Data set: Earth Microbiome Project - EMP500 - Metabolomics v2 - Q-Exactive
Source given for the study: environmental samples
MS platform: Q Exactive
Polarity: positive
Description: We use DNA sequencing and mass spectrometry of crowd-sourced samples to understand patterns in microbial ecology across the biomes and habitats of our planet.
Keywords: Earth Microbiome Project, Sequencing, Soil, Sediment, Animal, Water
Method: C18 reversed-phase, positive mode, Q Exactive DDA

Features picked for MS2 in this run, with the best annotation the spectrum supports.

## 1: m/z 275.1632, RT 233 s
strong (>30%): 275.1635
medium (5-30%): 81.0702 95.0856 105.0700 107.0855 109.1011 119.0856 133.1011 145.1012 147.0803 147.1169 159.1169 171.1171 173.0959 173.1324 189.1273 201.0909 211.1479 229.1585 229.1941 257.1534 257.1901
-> C17H23O3+; most likely C17H22O3 as [M+H]+. No structure assigned.
Assigned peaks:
- 81.0702 = C6H9+
- 95.0856 = C7H11+
- 105.0700 = C8H9+
- 107.0855 = C8H11+
- 109.1011 = C8H13+
- 119.0856 = C9H11+
- 147.0803 = C10H11O+
- 173.0959 = C12H13O+
- 189.1273 = C13H17O+ (loss of C4H6O2)
- 201.0909 = C13H13O2+ (loss of C4H10O)
- 211.1479 = C16H19+ (loss of CH2O2 + H2O)
- 229.1585 = C16H21O+ (loss of CH2O2)
- 257.1534 = C17H21O2+ (loss of H2O)
- 275.1635 = C17H23O3+ (precursor)
Chance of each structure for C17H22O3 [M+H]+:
- Podocarpic acid, CC1(C(=O)O)CCCC2(C)c3cc(O)ccc3CCC12: 40%
- CC12CCCC3(OC1=O)C2CC=C1CC(=O)CCC13C: 4%
- not listed: 56%

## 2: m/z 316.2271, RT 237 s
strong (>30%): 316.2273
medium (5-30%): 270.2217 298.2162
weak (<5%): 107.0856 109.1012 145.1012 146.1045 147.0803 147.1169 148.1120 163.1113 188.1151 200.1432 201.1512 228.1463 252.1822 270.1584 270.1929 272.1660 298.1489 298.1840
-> C20H30NO2+; most likely C20H29NO2 as [M+H]+. No structure assigned.
Assigned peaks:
- 107.0856 = C8H11+
- 109.1012 = C8H13+
- 148.1120 = C10H14N+
- 163.1113 = C11H15O+
- 200.1432 = C14H18N+
- 201.1512 = C14H19N+•
- 270.2217 = C19H28N+ (loss of CH2O2)
- 298.2162 = C20H28NO+ (loss of H2O)
- 316.2273 = C20H30NO2+ (precursor)
Chance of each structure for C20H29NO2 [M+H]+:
- CC12CCC3C(CCC4Cc5oncc5CC43C)C1CCC2O: 19%
- CC1=CCC2C(CC#N)(CCC3C(C)(C(=O)O)CCCC23C)C1: 6%
- CC12CCC3C(CC=C4CC(=N)CC(C=O)C43C)C1CC(O)C2: 6%
- not listed: 69%

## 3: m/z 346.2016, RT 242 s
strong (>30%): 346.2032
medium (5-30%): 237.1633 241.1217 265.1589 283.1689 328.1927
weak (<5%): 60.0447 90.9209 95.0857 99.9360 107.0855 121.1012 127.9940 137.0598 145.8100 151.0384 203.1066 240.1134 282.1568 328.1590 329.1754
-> The ion is C20H28NO4+.
Assigned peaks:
- 60.0447 = C2H6NO+
- 95.0857 = C7H11+
- 107.0855 = C8H11+
- 137.0598 = C8H9O2+
- 151.0384 = C8H7O3+
- 203.1066 = C13H15O2+
- 237.1633 = C18H21+
- 241.1217 = C16H17O2+
- 265.1589 = C19H21O+ (loss of CH7NO3)
- 283.1689 = C19H23O2+ (loss of CH5NO2)
- 329.1754 = C20H25O4+ (loss of NH3)
- 346.2032 = C20H28NO4+ (precursor)

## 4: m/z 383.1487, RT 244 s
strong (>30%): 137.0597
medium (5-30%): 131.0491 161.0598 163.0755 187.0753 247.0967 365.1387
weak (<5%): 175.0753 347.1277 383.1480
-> The ion is C22H23O6+.
Assigned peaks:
- 131.0491 = C9H7O+
- 137.0597 = C8H9O2+
- 161.0598 = C10H9O2+
- 163.0755 = C10H11O2+
- 187.0753 = C12H11O2+
- 247.0967 = C14H15O4+
- 347.1277 = C22H19O4+ (loss of 2 H2O)
- 365.1387 = C22H21O5+ (loss of H2O)
- 383.1480 = C22H23O6+ (precursor)

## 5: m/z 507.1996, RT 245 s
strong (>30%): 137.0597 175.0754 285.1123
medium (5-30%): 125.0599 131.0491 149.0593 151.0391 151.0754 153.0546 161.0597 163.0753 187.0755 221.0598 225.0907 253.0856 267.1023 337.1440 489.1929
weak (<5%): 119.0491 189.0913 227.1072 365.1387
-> C29H31O8+; most likely C29H30O8 as [M+H]+. No structure assigned.
Assigned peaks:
- 125.0599 = C7H9O2+
- 131.0491 = C9H7O+
- 137.0597 = C8H9O2+
- 149.0593 = C9H9O2+
- 151.0391 = C8H7O3+
- 151.0754 = C9H11O2+
- 153.0546 = C8H9O3+
- 161.0597 = C10H9O2+
- 163.0753 = C10H11O2+
- 175.0754 = C11H11O2+
- 187.0755 = C12H11O2+
- 221.0598 = C15H9O2+
- 225.0907 = C15H13O2+
- 253.0856 = C16H13O3+
- 267.1023 = C17H15O3+
- 285.1123 = C17H17O4+
- 337.1440 = C21H21O4+
- 365.1387 = C22H21O5+

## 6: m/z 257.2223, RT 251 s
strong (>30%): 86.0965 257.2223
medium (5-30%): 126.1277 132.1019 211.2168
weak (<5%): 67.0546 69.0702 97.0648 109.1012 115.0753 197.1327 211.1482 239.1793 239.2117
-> C14H29N2O2+; most likely C14H28N2O2 as [M+H]+. No structure assigned.
Assigned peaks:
- 69.0702 = C5H9+
- 86.0965 = C5H12N+
- 97.0648 = C6H9O+
- 126.1277 = C8H16N+
- 132.1019 = C6H14NO2+
- 211.2168 = C13H27N2+ (loss of CH2O2)
- 257.2223 = C14H29N2O2+ (precursor)

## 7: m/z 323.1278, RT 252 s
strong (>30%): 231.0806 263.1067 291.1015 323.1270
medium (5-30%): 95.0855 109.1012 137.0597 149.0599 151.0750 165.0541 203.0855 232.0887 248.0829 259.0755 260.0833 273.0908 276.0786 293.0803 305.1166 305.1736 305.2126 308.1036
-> The ion is C20H19O4+.
Assigned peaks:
- 95.0855 = C7H11+
- 109.1012 = C8H13+
- 137.0597 = C8H9O2+
- 149.0599 = C9H9O2+
- 151.0750 = C9H11O2+
- 165.0541 = C9H9O3+
- 203.0855 = C16H11+
- 231.0806 = C17H11O+ (loss of C3H8O3)
- 248.0829 = C17H12O2+•
- 259.0755 = C18H11O2+ (loss of C2H8O2)
- 263.1067 = C18H15O2+ (loss of C2H4O2)
- 273.0908 = C19H13O2+ (loss of CH6O2)
- 291.1015 = C19H15O3+ (loss of CH4O)
- 293.0803 = C18H13O4+ (loss of C2H6)
- 305.1166 = C20H17O3+ (loss of H2O)
- 323.1270 = C20H19O4+ (precursor)

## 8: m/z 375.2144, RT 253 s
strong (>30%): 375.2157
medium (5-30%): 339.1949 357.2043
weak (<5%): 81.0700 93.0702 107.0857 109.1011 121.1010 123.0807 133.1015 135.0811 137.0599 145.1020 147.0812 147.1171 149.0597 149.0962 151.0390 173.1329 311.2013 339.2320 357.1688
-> C20H32NaO5+; most likely C20H32O5 as [M+Na]+. No structure assigned.
Assigned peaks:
- 81.0700 = C6H9+
- 93.0702 = C7H9+
- 107.0857 = C8H11+
- 109.1011 = C8H13+
- 123.0807 = C8H11O+
- 137.0599 = C8H9O2+
- 147.0812 = C10H11O+
- 149.0962 = C10H13O+
- 151.0390 = C8H7O3+
- 357.2043 = C20H30NaO4+ (loss of H2O)
- 375.2157 = C20H32NaO5+ (precursor)

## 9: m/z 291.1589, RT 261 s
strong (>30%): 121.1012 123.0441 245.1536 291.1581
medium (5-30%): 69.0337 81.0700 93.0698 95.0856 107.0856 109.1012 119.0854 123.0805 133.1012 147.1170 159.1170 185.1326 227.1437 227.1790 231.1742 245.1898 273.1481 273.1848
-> The ion is C17H23O4+.
Assigned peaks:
- 69.0337 = C4H5O+
- 81.0700 = C6H9+
- 93.0698 = C7H9+
- 95.0856 = C7H11+
- 107.0856 = C8H11+
- 109.1012 = C8H13+
- 119.0854 = C9H11+
- 123.0441 = C7H7O2+
- 123.0805 = C8H11O+
- 185.1326 = C14H17+
- 227.1437 = C16H19O+ (loss of CH2O2 + H2O)
- 245.1536 = C16H21O2+ (loss of CH2O2)
- 273.1481 = C17H21O3+ (loss of H2O)
- 291.1581 = C17H23O4+ (precursor)

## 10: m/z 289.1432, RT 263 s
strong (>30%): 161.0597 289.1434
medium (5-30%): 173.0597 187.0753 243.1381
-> The ion is C17H21O4+. Likely class: Prenol lipids.
Assigned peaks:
- 161.0597 = C10H9O2+
- 173.0597 = C11H9O2+
- 187.0753 = C12H11O2+
- 243.1381 = C16H19O2+ (loss of CH2O2)
- 289.1434 = C17H21O4+ (precursor)

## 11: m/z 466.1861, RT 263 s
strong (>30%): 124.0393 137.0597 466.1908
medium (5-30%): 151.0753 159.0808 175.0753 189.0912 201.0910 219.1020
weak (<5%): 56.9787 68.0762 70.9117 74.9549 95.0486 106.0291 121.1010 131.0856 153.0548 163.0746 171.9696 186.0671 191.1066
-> The ion is C26H28NO7+.
Assigned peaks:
- 124.0393 = C6H6NO2+
- 137.0597 = C8H9O2+
- 151.0753 = C9H11O2+
- 159.0808 = C11H11O+
- 175.0753 = C11H11O2+
- 189.0912 = C12H13O2+
- 191.1066 = C12H15O2+
- 201.0910 = C13H13O2+
- 219.1020 = C13H15O3+
- 466.1908 = C26H28NO7+ (precursor)

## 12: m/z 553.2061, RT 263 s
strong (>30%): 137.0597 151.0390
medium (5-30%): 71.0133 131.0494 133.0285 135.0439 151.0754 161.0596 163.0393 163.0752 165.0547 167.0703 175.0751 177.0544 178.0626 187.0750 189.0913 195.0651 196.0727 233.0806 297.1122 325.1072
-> C30H33O10+; most likely C30H32O10 as [M+H]+. No structure assigned.
Assigned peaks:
- 71.0133 = C3H3O2+
- 131.0494 = C9H7O+
- 133.0285 = C8H5O2+
- 135.0439 = C8H7O2+
- 137.0597 = C8H9O2+
- 151.0390 = C8H7O3+
- 151.0754 = C9H11O2+
- 161.0596 = C10H9O2+
- 163.0393 = C9H7O3+
- 163.0752 = C10H11O2+
- 165.0547 = C9H9O3+
- 167.0703 = C9H11O3+
- 175.0751 = C11H11O2+
- 177.0544 = C10H9O3+
- 178.0626 = C10H10O3+•
- 187.0750 = C12H11O2+
- 189.0913 = C12H13O2+
- 195.0651 = C10H11O4+
- 196.0727 = C10H12O4+•
- 233.0806 = C13H13O4+
- 297.1122 = C18H17O4+
- 325.1072 = C19H17O5+

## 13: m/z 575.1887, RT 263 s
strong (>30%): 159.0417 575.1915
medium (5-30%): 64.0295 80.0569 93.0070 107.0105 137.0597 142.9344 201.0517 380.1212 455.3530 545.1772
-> C30H32NaO10+; most likely C30H32O10 as [M+Na]+. No structure assigned. This ion alone may not settle the call.
Assigned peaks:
- 107.0105 = C4H4NaO2+
- 137.0597 = C8H9O2+
- 159.0417 = C8H8NaO2+
- 201.0517 = C10H10NaO3+
- 545.1772 = C29H30NaO9+ (loss of CH2O)
- 575.1915 = C30H32NaO10+ (precursor)

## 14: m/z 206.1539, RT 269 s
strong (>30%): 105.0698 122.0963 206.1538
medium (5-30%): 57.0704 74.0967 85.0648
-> C13H20NO+; most likely C13H19NO as [M+H]+. No structure assigned. Likely class: Fatty Acyls.
Assigned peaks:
- 57.0704 = C4H9+
- 74.0967 = C4H12N+
- 85.0648 = C5H9O+
- 105.0698 = C8H9+
- 122.0963 = C8H12N+ (loss of C5H8O)
- 206.1538 = C13H20NO+ (precursor)
Chance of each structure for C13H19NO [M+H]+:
- N-(2-phenylethyl)pentanamide, CCCCC(=O)NCCc1ccccc1: 19%
- 3-methyl-n-(2-phenylethyl)butanamide, CC(C)CC(=O)NCCc1ccccc1: 19%
- 2-Methylbutyric acid 2-phenylethylamide, CCC(C)C(=O)NCCc1ccccc1: 3%
- not listed: 59%

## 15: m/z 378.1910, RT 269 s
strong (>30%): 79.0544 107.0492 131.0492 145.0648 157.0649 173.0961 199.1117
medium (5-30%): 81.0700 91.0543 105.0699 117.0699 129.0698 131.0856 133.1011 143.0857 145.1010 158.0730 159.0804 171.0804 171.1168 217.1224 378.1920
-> Formula only (level 4): ion C20H28NO6+; adduct uncertain.
Assigned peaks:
- 79.0544 = C6H7+
- 81.0700 = C6H9+
- 91.0543 = C7H7+
- 105.0699 = C8H9+
- 107.0492 = C7H7O+
- 117.0699 = C9H9+
- 129.0698 = C10H9+
- 131.0492 = C9H7O+
- 143.0857 = C11H11+
- 145.0648 = C10H9O+
- 157.0649 = C11H9O+
- 159.0804 = C11H11O+
- 171.0804 = C12H11O+
- 173.0961 = C12H13O+
- 199.1117 = C14H15O+
- 217.1224 = C14H17O2+
- 378.1920 = C20H28NO6+ (precursor)

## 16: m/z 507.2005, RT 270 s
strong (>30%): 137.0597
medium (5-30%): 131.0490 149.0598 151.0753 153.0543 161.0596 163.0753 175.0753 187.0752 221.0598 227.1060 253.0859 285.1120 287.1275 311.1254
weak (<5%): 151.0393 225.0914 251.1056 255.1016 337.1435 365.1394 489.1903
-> C29H31O8+; most likely C29H30O8 as [M+H]+. No structure assigned.
Assigned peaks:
- 131.0490 = C9H7O+
- 137.0597 = C8H9O2+
- 149.0598 = C9H9O2+
- 151.0393 = C8H7O3+
- 151.0753 = C9H11O2+
- 153.0543 = C8H9O3+
- 161.0596 = C10H9O2+
- 163.0753 = C10H11O2+
- 175.0753 = C11H11O2+
- 187.0752 = C12H11O2+
- 221.0598 = C15H9O2+
- 227.1060 = C15H15O2+
- 253.0859 = C16H13O3+
- 255.1016 = C16H15O3+
- 285.1120 = C17H17O4+
- 287.1275 = C17H19O4+
- 365.1394 = C22H21O5+

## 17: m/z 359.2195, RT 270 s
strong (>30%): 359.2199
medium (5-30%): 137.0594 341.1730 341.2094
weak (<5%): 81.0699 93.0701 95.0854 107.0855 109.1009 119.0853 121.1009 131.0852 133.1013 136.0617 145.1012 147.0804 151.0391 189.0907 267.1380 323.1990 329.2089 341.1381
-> C20H32NaO4+; most likely C20H32O4 as [M+Na]+. No structure assigned.
Assigned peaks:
- 81.0699 = C6H9+
- 93.0701 = C7H9+
- 95.0854 = C7H11+
- 107.0855 = C8H11+
- 109.1009 = C8H13+
- 119.0853 = C9H11+
- 137.0594 = C8H9O2+
- 147.0804 = C10H11O+
- 151.0391 = C8H7O3+
- 189.0907 = C12H13O2+
- 329.2089 = C19H30NaO3+ (loss of CH2O)
- 341.2094 = C20H30NaO3+ (loss of H2O)
- 359.2199 = C20H32NaO4+ (precursor)

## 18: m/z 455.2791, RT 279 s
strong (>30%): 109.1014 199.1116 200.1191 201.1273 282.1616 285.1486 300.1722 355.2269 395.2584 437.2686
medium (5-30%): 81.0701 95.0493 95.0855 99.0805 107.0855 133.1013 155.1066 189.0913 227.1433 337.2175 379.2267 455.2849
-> Ion formula probably C28H39O5+.
Assigned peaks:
- 81.0701 = C6H9+
- 95.0493 = C6H7O+
- 95.0855 = C7H11+
- 99.0805 = C6H11O+
- 107.0855 = C8H11+
- 109.1014 = C8H13+
- 155.1066 = C9H15O2+
- 189.0913 = C12H13O2+
- 199.1116 = C14H15O+
- 200.1191 = C14H16O+•
- 201.1273 = C14H17O+
- 227.1433 = C16H19O+
- 282.1616 = C19H22O2+•
- 285.1486 = C18H21O3+
- 300.1722 = C19H24O3+•
- 355.2269 = C23H31O3+
- 379.2267 = C25H31O3+ (loss of C3H8O2)
- 395.2584 = C26H35O3+ (loss of C2H4O2)
- 437.2686 = C28H37O4+ (loss of H2O)

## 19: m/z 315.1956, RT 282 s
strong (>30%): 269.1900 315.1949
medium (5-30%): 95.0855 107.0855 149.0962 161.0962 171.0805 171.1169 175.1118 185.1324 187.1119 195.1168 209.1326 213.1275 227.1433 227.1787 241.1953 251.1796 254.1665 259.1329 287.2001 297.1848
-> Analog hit: 7-hydroxy-1,4a-dimethyl-9-oxo-7-propan-2-yl-2,3,4,4b,5,6,10,10a-octahydrophenanthrene-1-carboxylic acid | CC(C)C1(O)C=C2C(=O)CC3C(C)(C(=O)O)CCCC3(C)C2CC1 | [M+H-H2O]+ | delta -2.0157 | -H2. (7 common, 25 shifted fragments) Ion formula C20H27O3+. The formula is firmer than the structure.
Assigned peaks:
- 95.0855 = C7H11+
- 107.0855 = C8H11+
- 149.0962 = C10H13O+
- 161.0962 = C11H13O+
- 175.1118 = C12H15O+
- 185.1324 = C14H17+
- 187.1119 = C13H15O+
- 195.1168 = C15H15+
- 209.1326 = C16H17+
- 213.1275 = C15H17O+
- 227.1433 = C16H19O+ (loss of C4H8O2)
- 227.1787 = C17H23+ (loss of C3H4O3)
- 241.1953 = C18H25+ (loss of C2H2O3)
- 251.1796 = C19H23+ (loss of CH2O2 + H2O)
- 259.1329 = C16H19O3+ (loss of C4H8)
- 269.1900 = C19H25O+ (loss of CH2O2)
- 297.1848 = C20H25O2+ (loss of H2O)
- 315.1949 = C20H27O3+ (precursor)

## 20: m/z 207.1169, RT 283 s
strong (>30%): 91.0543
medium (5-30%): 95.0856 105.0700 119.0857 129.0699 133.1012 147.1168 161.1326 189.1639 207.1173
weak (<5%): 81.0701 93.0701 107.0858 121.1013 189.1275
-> The ion is C16H15+.
Assigned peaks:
- 91.0543 = C7H7+
- 105.0700 = C8H9+
- 107.0858 = C8H11+
- 119.0857 = C9H11+ (loss of C7H4)
- 129.0699 = C10H9+ (loss of C6H6)
- 207.1173 = C16H15+ (precursor)

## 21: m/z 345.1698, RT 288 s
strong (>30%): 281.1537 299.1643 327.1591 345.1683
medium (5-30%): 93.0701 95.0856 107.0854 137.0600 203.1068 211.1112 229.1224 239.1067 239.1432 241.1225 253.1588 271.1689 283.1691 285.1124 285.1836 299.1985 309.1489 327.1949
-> The ion is C20H25O5+.
Assigned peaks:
- 93.0701 = C7H9+
- 95.0856 = C7H11+
- 107.0854 = C8H11+
- 137.0600 = C8H9O2+
- 203.1068 = C13H15O2+
- 211.1112 = C15H15O+
- 229.1224 = C15H17O2+
- 239.1067 = C16H15O2+
- 239.1432 = C17H19O+
- 241.1225 = C16H17O2+
- 253.1588 = C18H21O+ (loss of C2H4O4)
- 271.1689 = C18H23O2+ (loss of C2H2O3)
- 281.1537 = C19H21O2+ (loss of CH2O2 + H2O)
- 283.1691 = C19H23O2+ (loss of CH2O3)
- 285.1124 = C17H17O4+ (loss of C3H8O)
- 299.1643 = C19H23O3+ (loss of CH2O2)
- 309.1489 = C20H21O3+ (loss of 2 H2O)
- 327.1591 = C20H23O4+ (loss of H2O)
- 345.1683 = C20H25O5+ (precursor)

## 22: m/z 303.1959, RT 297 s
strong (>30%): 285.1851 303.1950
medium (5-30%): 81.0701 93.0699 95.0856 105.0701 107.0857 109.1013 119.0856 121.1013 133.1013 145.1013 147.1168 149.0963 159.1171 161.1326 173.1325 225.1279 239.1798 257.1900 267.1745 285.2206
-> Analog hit: 3,8,12,16-tetramethyl-7,18-dioxatricyclo[13.3.0.06,8]octadeca-2,11,15-trien-17-one | CC1=CCCC2(C)OC2CCC(C)=CC2OC(=O)C(C)=C2CC1 | [M+H]+ | delta -14.0157 | -CH2. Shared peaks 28, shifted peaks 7. Likely C19H26O3, observed as [M+H]+. The formula is firmer than the structure.
Assigned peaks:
- 81.0701 = C6H9+
- 93.0699 = C7H9+
- 95.0856 = C7H11+
- 105.0701 = C8H9+
- 107.0857 = C8H11+
- 109.1013 = C8H13+
- 119.0856 = C9H11+
- 149.0963 = C10H13O+
- 225.1279 = C16H17O+ (loss of C3H10O2)
- 239.1798 = C18H23+ (loss of CH2O2 + H2O)
- 257.1900 = C18H25O+ (loss of CH2O2)
- 267.1745 = C19H23O+ (loss of 2 H2O)
- 285.1851 = C19H25O2+ (loss of H2O)
- 303.1950 = C19H27O3+ (precursor)

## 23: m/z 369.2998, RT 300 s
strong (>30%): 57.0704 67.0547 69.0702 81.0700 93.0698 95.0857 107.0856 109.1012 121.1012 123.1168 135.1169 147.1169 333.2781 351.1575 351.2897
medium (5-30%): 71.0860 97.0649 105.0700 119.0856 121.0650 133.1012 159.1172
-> The ion is C22H41O4+.
Assigned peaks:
- 57.0704 = C4H9+
- 67.0547 = C5H7+
- 69.0702 = C5H9+
- 71.0860 = C5H11+
- 81.0700 = C6H9+
- 93.0698 = C7H9+
- 95.0857 = C7H11+
- 97.0649 = C6H9O+
- 105.0700 = C8H9+
- 107.0856 = C8H11+
- 109.1012 = C8H13+
- 119.0856 = C9H11+
- 121.0650 = C8H9O+
- 123.1168 = C9H15+
- 333.2781 = C22H37O2+ (loss of 2 H2O)
- 351.2897 = C22H39O3+ (loss of H2O)

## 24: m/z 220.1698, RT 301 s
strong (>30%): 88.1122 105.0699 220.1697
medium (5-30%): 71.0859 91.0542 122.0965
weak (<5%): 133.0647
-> C14H22NO+; most likely C14H21NO as [M+H]+. No structure assigned.
Assigned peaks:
- 71.0859 = C5H11+
- 88.1122 = C5H14N+
- 91.0542 = C7H7+
- 105.0699 = C8H9+
- 122.0965 = C8H12N+ (loss of C6H10O)
- 220.1697 = C14H22NO+ (precursor)

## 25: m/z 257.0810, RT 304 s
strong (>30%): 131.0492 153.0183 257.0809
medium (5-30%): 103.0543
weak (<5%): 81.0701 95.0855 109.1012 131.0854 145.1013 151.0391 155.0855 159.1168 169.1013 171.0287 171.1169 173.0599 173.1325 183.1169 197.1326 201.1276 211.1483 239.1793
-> C15H13O4+; most likely C15H12O4 as [M+H]+. No structure assigned.
Assigned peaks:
- 103.0543 = C8H7+
- 131.0492 = C9H7O+
- 151.0391 = C8H7O3+
- 153.0183 = C7H5O4+
- 173.0599 = C11H9O2+ (loss of C4H4O2)
- 257.0809 = C15H13O4+ (precursor)
Chance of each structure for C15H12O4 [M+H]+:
- Pinocembrin, O=C1CC(c2ccccc2)Oc2cc(O)cc(O)c21: 49%
- Pinocembrin chalcone, O=C(C=Cc1ccccc1)c1c(O)cc(O)cc1O: 8%
- not listed: 43%
